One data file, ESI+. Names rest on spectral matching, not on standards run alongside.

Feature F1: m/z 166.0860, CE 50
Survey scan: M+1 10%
79.054   2 [C6H7+ (loss of C3H5NO2)]
93.070   3 [C7H9+ (loss of C2H3NO2)]
103.054   13 [C8H7+ (loss of CH5NO2)]
107.049   3 [C7H7O+ (loss of C2H5NO)]
120.081   100 [C8H10N+ (loss of CH2O2)]
131.049   2 [C9H7O+ (loss of H2O + NH3)]
Annotation: Level 2: Phenylalanine | C9H11NO2 | [M+H]+ | NC(Cc1ccccc1)C(=O)O A positional isomer or stereoisomer could give the same spectrum. Observed at 418 s.

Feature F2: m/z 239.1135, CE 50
82.052   29
95.060   14 [C5H7N2+ (loss of C5H8N2O3)]
110.071   100 [C5H8N3+ (loss of C5H7NO3)]
122.071   63 [C6H8N3+ (loss of C4H7NO3)]
150.066   17 [C7H8N3O+ (loss of C3H7NO2)]
167.093   47 [C7H11N4O+ (loss of C3H4O2)]
178.060   10 [C8H8N3O2+ (loss of C2H7NO)]
193.108   10 [C9H13N4O+ (loss of CH2O2)]
195.088   62 [C8H11N4O2+ (loss of C2H4O)]
239.113   25 [precursor]
Annotation: Ion C10H15N4O3+, likely [M+H]+ of C10H14N4O3; structure open. Likely class: Carboxylic acids and derivatives. Observed at 414 s.
Chance of each structure: CC(O)C1NC(=O)C(Cc2cnc[nH]2)NC1=O as [M+H]+ (in silico) 0.13 | Thr-His, CC(O)C(N)C(=O)NC(Cc1cnc[nH]1)C(=O)O as [M+H-H2O]+ 0.10 | something else 0.77

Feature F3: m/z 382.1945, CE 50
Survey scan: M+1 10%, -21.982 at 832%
86.096   15 [C5H12N+]
110.071   100 [C5H8N3+]
136.075   11 [C8H10NO+]
166.061   12 [C7H8N3O2+]
170.042   9 [C5H9NNaO4+]
178.133   10 [C10H16N3+]
223.156   9
251.150   17
269.161   15
382.194   14 [precursor]
Annotation: Ion C16H29N3NaO6+, likely [M+Na]+ of C16H29N3O6; structure open. Observed at 418 s.
Chance of each structure for C16H29N3O6 [M+Na]+: Ile-Val-Glu, CCC(C)C(N)C(=O)NC(C(=O)NC(CCC(=O)O)C(=O)O)C(C)C 0.14 | Leu-Val-Glu, CC(C)CC(N)C(=O)NC(C(=O)NC(CCC(=O)O)C(=O)O)C(C)C 0.09 | something else 0.77

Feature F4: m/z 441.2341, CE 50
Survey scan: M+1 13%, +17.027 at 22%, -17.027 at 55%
70.065   100 [C4H8N+]
86.096   2
169.133   9 [C9H17N2O+]
245.113   26 [C10H17N2O5+ (loss of C10H16N2O2)]
Annotation: Ion C20H33N4O7+, likely [M+H]+ of C20H32N4O7; structure open. Likely class: Polypeptides. Observed at 420 s.
Chance of each structure for C20H32N4O7 [M+H]+: CC(C)C(NC(=O)C1CCCN1)C(=O)N1CCCC1C(=O)NC(CCC(=O)O)C(=O)O (in silico) 0.16 | CC(C)C(N)C(=O)N1CCCC1C(=O)N1CCCC1C(=O)NC(CCC(=O)O)C(=O)O (in silico) 0.03 | something else 0.81

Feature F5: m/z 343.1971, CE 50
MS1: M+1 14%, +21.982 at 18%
55.054   3
70.065   100 [C4H8N+]
72.081   19 [C4H10N+]
86.096   2
127.086   14 [C6H11N2O+]
155.082   9 [C7H11N2O2+ (loss of C8H16N2O3)]
187.107   23 [C8H15N2O3+ (loss of C7H12N2O2)]
244.129   5 [C10H18N3O4+ (loss of C5H9NO)]
Annotation: Ion C15H27N4O5+, likely [M+H]+ of C15H26N4O5; structure open. Observed at 420 s.
Chance of each structure for C15H26N4O5 [M+H]+: CC(NC(=O)C1CCCN1C(=O)CNC(=O)C(N)C(C)C)C(=O)O (in silico) 0.23 | something else 0.77

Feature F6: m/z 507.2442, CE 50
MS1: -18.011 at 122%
70.065   100 [C4H8N+]
72.080   16 [C4H10N+]
98.061   4
119.049   4 [C8H7O+]
136.076   22 [C8H10NO+]
169.133   23 [C9H17N2O+]
197.129   11 [C10H17N2O2+]
233.128   7 [C13H17N2O2+]
247.130   5
344.183   6
Annotation: Ion C24H35N4O8+, likely [M+H]+ of C24H34N4O8; structure open. Likely class: Polypeptides. Observed at 417 s.
Chance of each structure for C24H34N4O8 [M+H]+: CC(C)C(NC(=O)C1CCCN1C(=O)C(N)Cc1ccc(O)cc1)C(=O)NC(CCC(=O)O)C(=O)O (in silico) 0.21 | something else 0.79

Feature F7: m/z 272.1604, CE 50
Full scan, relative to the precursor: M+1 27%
58.062   2
58.065   6 [C3H8N+]
70.065   100 [C4H8N+]
72.081   10 [C4H10N+]
84.081   24 [C5H10N+ (loss of C7H12N2O4)]
110.097   9 [C7H12N+ (loss of C5H10N2O4)]
116.071   4 [C5H10NO2+ (loss of C7H12N2O2)]
127.087   2
169.133   10 [C9H17N2O+ (loss of C3H5NO3)]
173.129   5 [C8H17N2O2+ (loss of C4H5NO2)]
Annotation: Ion C12H22N3O4+, likely [M+H]+ of C12H21N3O4; structure open. Likely class: Carboxylic acids and derivatives. Observed at 414 s.
Chance of each structure for C12H21N3O4 [M+H]+: Pro-Val-Gly, CC(C)C(NC(=O)C1CCCN1)C(=O)NCC(=O)O 0.30 | Pro-Gly-Val, CC(C)C(NC(=O)CNC(=O)C1CCCN1)C(=O)O 0.04 | something else 0.66

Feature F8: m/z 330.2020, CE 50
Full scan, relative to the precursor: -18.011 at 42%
70.065   100 [C4H8N+]
74.060   29 [C3H8NO+]
86.096   95 [C5H12N+]
112.042   21
116.071   70 [C5H10NO2+]
Annotation: Ion C15H28N3O5+, likely [M+H]+ of C15H27N3O5; structure open. Observed at 414 s.
Chance of each structure for C15H27N3O5 [M+H]+: Ile-Thr-Pro, CCC(C)C(N)C(=O)NC(C(=O)N1CCCC1C(=O)O)C(C)O 0.13 | Leu-Thr-Pro, CC(C)CC(N)C(=O)NC(C(=O)N1CCCC1C(=O)O)C(C)O 0.05 | something else 0.82

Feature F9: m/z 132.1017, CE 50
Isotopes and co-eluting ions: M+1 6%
41.038   3 [C3H5+ (loss of C3H9NO2)]
43.054   2 [C3H7+ (loss of C3H7NO2)]
44.049   13 [C2H6N+ (loss of C4H8O2)]
57.033   4
69.070   10 [C5H9+ (loss of CH5NO2)]
86.096   100 [C5H12N+ (loss of CH2O2)]
132.102   3 [precursor]
Annotation: Formula C6H13NO2, ion [M+H]+. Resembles Leucine (CC(C)CC(N)C(=O)O) but not peak for peak; possibly an isomer. The spectrum does not separate it from Norleucine (CCCCC(N)C(=O)O). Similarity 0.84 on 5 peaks. Observed at 415 s.

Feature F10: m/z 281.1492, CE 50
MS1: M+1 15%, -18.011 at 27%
55.054   17 [C4H7+]
72.081   100 [C4H10N+ valine immonium]
95.060   7
107.060   2
119.049   3 [C8H7O+ (loss of C6H14N2O3)]
122.071   3
123.044   2 [C7H7O2+ (loss of C7H14N2O2)]
136.076   10 [C8H10NO+ tyrosine immonium]
165.055   5 [C9H9O3+ from *C(Cc1ccc(O)cc1)C(=O)O]
182.081   5 [C9H12NO3+ from *NC(Cc1ccc(O)cc1)C(=O)O]
Annotation: [M+H]+, C14H20N2O4, C(=O)(NC(Cc1ccc(O)cc1)C(=O)O)C(N)C(C)C, Val-Tyr [level 2] A positional isomer or stereoisomer could give the same spectrum. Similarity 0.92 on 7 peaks. Observed at 419 s.

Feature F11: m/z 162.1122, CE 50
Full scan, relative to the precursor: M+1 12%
43.018   32 [C2H3O+ (loss of C5H13NO2)]
44.049   2
57.033   8 [C3H5O+ (loss of C4H11NO2)]
58.065   2
59.073   3
60.081   67 [C3H10N+ (loss of C4H6O3)]
85.028   39 [C4H5O2+ (loss of C3H11NO)]
102.091   24 [C5H12NO+ (loss of C2H4O2)]
103.039   67 [C4H7O3+ (loss of C3H9N)]
162.112   100 [precursor]
Annotation: The ion is C7H16NO3+. Observed at 418 s.

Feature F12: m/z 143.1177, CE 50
41.039   5 [C3H5+ (loss of C4H10N2O)]
44.049   8 [C2H6N+ (loss of C5H9NO)]
69.070   25 [C5H9+ (loss of C2H6N2O)]
75.055   11 [C2H7N2O+ (loss of C5H8)]
86.096   100 [C5H12N+ (loss of C2H3NO)]
98.097   3
143.117   4 [precursor]
Annotation: The ion is C7H15N2O+. Observed at 418 s.

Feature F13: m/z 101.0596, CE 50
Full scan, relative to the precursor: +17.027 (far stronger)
43.018   3
43.057   2
49.901   2
55.054   100 [C4H7+ (loss of CH2O2)]
59.049   31 [C3H7O+ (loss of C2H2O)]
83.049   12 [C5H7O+ (loss of H2O)]
101.060   20 [precursor]
Annotation: The ion is C5H9O2+. Possibly formed in the source. Observed at 418 s.

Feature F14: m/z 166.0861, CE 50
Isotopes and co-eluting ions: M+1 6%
93.070   3 [C7H9+ (loss of C2H3NO2)]
103.054   15 [C8H7+ (loss of CH5NO2)]
120.081   100 [C8H10N+ (loss of CH2O2)]
131.049   2 [C9H7O+ (loss of H2O + NH3)]
Annotation: Level 2: Phenylalanine | C9H11NO2 | [M+H]+ | NC(Cc1ccccc1)C(=O)O. Observed at 414 s.

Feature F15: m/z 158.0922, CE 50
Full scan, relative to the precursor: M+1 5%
70.065   88 [C4H8N+ (loss of C2H4N2O2)]
71.049   5 [C4H7O+ (loss of C2H5N3O)]
85.076   4
95.060   4 [C5H7N2+ (loss of CH5NO2)]
112.087   92 [C5H10N3+ (loss of CH2O2)]
112.111   4
113.071   4
115.086   3
141.066   7 [C6H9N2O2+ (loss of NH3)]
158.092   100 [precursor]
Annotation: The ion is C6H12N3O2+. Likely class: Carboxylic acids and derivatives. Observed at 420 s.

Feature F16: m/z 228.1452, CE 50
60.056   7
70.065   17 [C4H8N+ (loss of C5H10N4O2)]
84.081   8 [C5H10N+ (loss of C4H8N4O2)]
98.060   37 [C5H8NO+ (loss of C4H10N4O)]
99.055   20 [C4H7N2O+ (loss of C5H11N3O)]
141.102   62 [C7H13N2O+ (loss of C2H5N3O)]
169.097   100 [C8H13N2O2+ (loss of CH5N3)]
211.119   8 [C9H15N4O2+ (loss of NH3)]
211.144   15
228.146   24 [precursor]
Annotation: Ion C9H18N5O2+, likely [M+H]+ of C9H17N5O2; structure open. Observed at 417 s.
Chance of each structure for C9H17N5O2 [M+H]+: CC1NC(=O)C(CCCNC(=N)N)NC1=O (in silico) 0.15 | something else 0.85

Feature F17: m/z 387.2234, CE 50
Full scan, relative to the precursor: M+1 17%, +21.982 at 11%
56.049   2
70.065   100 [C4H8N+]
72.081   10 [C4H10N+]
74.060   6 [C3H8NO+]
101.071   5 [C4H9N2O+]
110.096   2
128.107   3
173.128   13 [C8H17N2O2+]
187.108   36 [C8H15N2O3+]
Annotation: Ion C17H31N4O6+, likely [M+H]+ of C17H30N4O6; structure open. Observed at 414 s.
Chance of each structure for C17H30N4O6 [M+H]+: CC(NC(=O)C1CCCN1C(=O)C(NC(=O)C(N)C(C)O)C(C)C)C(=O)O (in silico) 0.18 | CC(C)C(NC(=O)C(N)C(C)O)C(=O)N1CCCC1C(=O)N(C)CC(=O)O 0.06 | something else 0.76

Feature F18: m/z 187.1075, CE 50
70.065   100 [C4H8N+ (loss of C4H7NO3)]
187.109   4 [precursor]
Annotation: The ion is C8H15N2O3+. Possibly formed in the source. Observed at 415 s.

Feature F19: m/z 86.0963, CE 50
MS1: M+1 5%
41.039   29 [C3H5+ (loss of C2H7N)]
42.034   4 [C2H4N+ (loss of C3H8)]
43.054   29 [C3H7+ (loss of C2H5N)]
44.049   100 [C2H6N+ (loss of C3H6)]
57.057   6
58.065   3
69.070   30 [C5H9+ (loss of NH3)]
86.096   93 [precursor]
Annotation: The ion is C5H12N+. Possibly formed in the source. Observed at 420 s.

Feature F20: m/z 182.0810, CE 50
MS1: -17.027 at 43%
77.039   3
91.054   59 [C7H7+ (loss of C2H5NO3)]
95.049   26 [C6H7O+ (loss of C3H5NO2)]
103.055   3 [C8H7+ (loss of CH5NO3)]
107.049   3 [C7H7O+ (loss of C2H5NO2)]
119.049   52 [C8H7O+ (loss of CH5NO2)]
123.044   65 [C7H7O2+ (loss of C2H5NO)]
136.076   100 [C8H10NO+ (loss of CH2O2)]
147.044   18 [C9H7O2+ (loss of H2O + NH3)]
165.054   19 [C9H9O3+ (loss of NH3)]
Annotation: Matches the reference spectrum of Tyrosine. Formula C9H11NO3, ion [M+H]+, structure NC(Cc1ccc(O)cc1)C(=O)O. Regioisomers cannot be ruled out by MS2. Observed at 414 s.

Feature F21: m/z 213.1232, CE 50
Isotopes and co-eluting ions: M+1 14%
70.065   100 [C4H8N+ (loss of C6H9NO3)]
72.081   4 [C4H10N+ (loss of C6H7NO3)]
86.096   11 [C5H12N+ (loss of C5H5NO3)]
116.071   11 [C5H10NO2+ (loss of C5H7NO)]
213.123   5 [precursor]
Annotation: The ion is C10H17N2O3+. Likely class: Carboxylic acids and derivatives. Observed at 415 s.

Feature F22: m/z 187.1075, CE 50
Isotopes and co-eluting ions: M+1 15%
70.065   100 [C4H8N+ (loss of C4H7NO3)]
95.060   2
109.076   4
187.108   5 [precursor]
Annotation: The ion is C8H15N2O3+. Possibly formed in the source. Observed at 419 s.

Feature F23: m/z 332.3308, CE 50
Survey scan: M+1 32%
58.065   43 [C3H8N+]
91.054   100 [C7H7+]
240.268   24 [C16H34N+ (loss of C7H8)]
332.331   35 [precursor]
Annotation: The ion is C23H42N+. Observed at 419 s.

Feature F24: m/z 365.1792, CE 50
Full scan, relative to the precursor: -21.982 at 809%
121.879   4
177.028   4
197.090   21 [C7H14N2NaO3+ (loss of C8H12N2O2)]
266.112   4
270.926   3
294.143   100 [C12H21N3NaO4+ (loss of C3H5NO)]
365.180   72 [precursor]
Annotation: Ion C15H26N4NaO5+, likely [M+Na]+ of C15H26N4O5; structure open. Observed at 416 s.
Chance of each structure for C15H26N4O5 [M+Na]+: CC(NC(=O)C1CCCN1C(=O)CNC(=O)C(N)C(C)C)C(=O)O (in silico) 0.22 | something else 0.78

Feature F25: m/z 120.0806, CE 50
42.034   2 [C2H4N+ (loss of C6H6)]
56.049   7 [C3H6N+ (loss of C5H4)]
73.075   3
74.060   8
74.078   3
77.038   3 [C6H5+ (loss of C2H5N)]
91.054   7 [C7H7+ (loss of CH3N)]
93.070   10 [C7H9+ (loss of HCN)]
103.054   53 [C8H7+ (loss of NH3)]
120.081   100 [precursor]
Annotation: The ion is C8H10N+. Possibly formed in the source. Observed at 419 s.

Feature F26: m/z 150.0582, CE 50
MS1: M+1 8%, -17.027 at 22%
56.049   100 [C3H6N+ (loss of C2H6O2S)]
61.011   68 [C2H5S+ (loss of C3H7NO2)]
65.904   2
74.024   6 [C2H4NO2+ (loss of C3H8S)]
74.060   4 [C3H8NO+ (loss of C2H4OS)]
85.028   3 [C4H5O2+ (loss of CH7NS)]
87.027   9 [C4H7S+ (loss of CH5NO2)]
102.054   11 [C4H8NO2+ (loss of CH4S)]
104.053   35 [C4H10NS+ (loss of CH2O2)]
133.032   25 [C5H9O2S+ (loss of NH3)]
Annotation: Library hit: Methionine; C5H11NO2S; [M+H]+; C(N)(CCSC)C(=O)O. Regioisomers cannot be ruled out by MS2. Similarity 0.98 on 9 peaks. Observed at 416 s.

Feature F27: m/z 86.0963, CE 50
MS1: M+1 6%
41.039   27 [C3H5+ (loss of C2H7N)]
42.034   5 [C2H4N+ (loss of C3H8)]
43.054   25 [C3H7+ (loss of C2H5N)]
44.049   100 [C2H6N+ (loss of C3H6)]
57.057   9
58.065   3
69.070   38 [C5H9+ (loss of NH3)]
86.096   100 [precursor]
Annotation: The ion is C5H12N+. Possibly formed in the source. Observed at 415 s.

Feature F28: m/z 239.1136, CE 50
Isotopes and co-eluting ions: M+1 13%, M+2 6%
82.052   28
95.060   14 [C5H7N2+ (loss of C5H8N2O3)]
110.071   100 [C5H8N3+ (loss of C5H7NO3)]
122.071   69 [C6H8N3+ (loss of C4H7NO3)]
148.086   12 [C8H10N3+ (loss of C2H5NO3)]
150.066   15 [C7H8N3O+ (loss of C3H7NO2)]
167.093   47 [C7H11N4O+ (loss of C3H4O2)]
193.108   12 [C9H13N4O+ (loss of CH2O2)]
195.088   66 [C8H11N4O2+ (loss of C2H4O)]
239.114   28 [precursor]
Annotation: The ion is C10H15N4O3+. Likely class: Carboxylic acids and derivatives. Possibly formed in the source. Observed at 418 s.

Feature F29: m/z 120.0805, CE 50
56.049   7 [C3H6N+ (loss of C5H4)]
73.075   6
74.060   7
74.078   9
77.039   3 [C6H5+ (loss of C2H5N)]
91.054   4 [C7H7+ (loss of CH3N)]
93.070   10 [C7H9+ (loss of HCN)]
95.049   2
103.054   55 [C8H7+ (loss of NH3)]
120.081   100 [precursor]
Annotation: The ion is C8H10N+. Possibly formed in the source. Observed at 415 s.

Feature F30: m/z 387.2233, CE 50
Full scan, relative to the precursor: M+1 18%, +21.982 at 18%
56.050   3
70.065   100 [C4H8N+]
72.081   12 [C4H10N+]
74.060   6 [C3H8NO+]
101.071   3
110.097   2
128.107   3
129.102   2
173.128   15 [C8H17N2O2+]
187.108   40 [C8H15N2O3+]
Annotation: Ion C17H31N4O6+, likely [M+H]+ of C17H30N4O6; structure open. Observed at 418 s.
Chance of each structure for C17H30N4O6 [M+H]+: CC(NC(=O)C1CCCN1C(=O)C(NC(=O)C(N)C(C)O)C(C)C)C(=O)O (in silico) 0.18 | CC(C)C(NC(=O)C(N)C(C)O)C(=O)N1CCCC1C(=O)N(C)CC(=O)O 0.06 | something else 0.76

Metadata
Organism: Escherichia coli
Mass spectrometer: Thermo Orbitrap Exploris 240
Material: culture supernatant
Strain: clinical isolate
Treatment: untreated growth control
Time: 2 h
Dataset: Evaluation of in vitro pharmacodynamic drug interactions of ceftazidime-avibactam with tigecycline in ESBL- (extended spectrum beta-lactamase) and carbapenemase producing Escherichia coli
